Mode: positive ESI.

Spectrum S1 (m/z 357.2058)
[81.0705 20] C6H9+
[93.0706 29] C7H9+
[95.0861 28] C7H11+
[105.0703 24] C8H9+
[107.0859 24] C8H11+
[119.0860 28] C9H11+
[133.1012 25]
[157.1013 24]
[209.1328 22] C16H17+
[297.1865 23] C20H25O2+ (C2H4O2 lost)
[311.2011 24] C21H27O2+ (CH2O2 lost)
[339.1582 22]
[339.1960 51] C22H27O3+ (H2O lost)
[357.2064 100] C22H29O4+ (precursor)
Annotation: Composition C22H29O4+; not identified further. Estimated probability 1.00. RT 578 s.

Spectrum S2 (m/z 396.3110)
[81.0705 6] C6H9+
[93.0703 5] C7H9+
[95.0859 5] C7H11+
[96.0811 5] C6H10N+
[107.0860 7] C8H11+
[109.1017 4] C8H13+
[318.2790 22]
[336.2897 8]
[343.1906 4]
[355.1904 4]
[360.2897 15]
[361.2014 5]
[378.3013 69] C23H40NO3+ (H2O lost)
[396.3118 100] C23H42NO4+ (precursor)
Annotation: Composition C23H42NO4+; not identified further. Estimated probability 1.00. RT 579 s.

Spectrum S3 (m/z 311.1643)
[95.0858 14] C7H11+
[107.0859 13] C8H11+
[119.0859 16] C9H11+
[121.1017 12] C9H13+
[147.1170 11] C11H15+
[159.1169 12] C12H15+
[171.1173 12] C13H15+
[209.1173 15] C12H17O3+
[237.1292 30] C17H17O+ (C3H6O2 lost)
[251.1434 14] C18H19O+ (C2H4O2 lost)
[253.1586 13]
[265.1582 25]
[293.1532 21]
[311.1638 100] C20H23O3+ (precursor)
Annotation: Composition C20H23O3+; not identified further. Estimated probability 0.98. RT 580 s.

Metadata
Source given for the study: environmental samples
MS platform: Q Exactive
Preparation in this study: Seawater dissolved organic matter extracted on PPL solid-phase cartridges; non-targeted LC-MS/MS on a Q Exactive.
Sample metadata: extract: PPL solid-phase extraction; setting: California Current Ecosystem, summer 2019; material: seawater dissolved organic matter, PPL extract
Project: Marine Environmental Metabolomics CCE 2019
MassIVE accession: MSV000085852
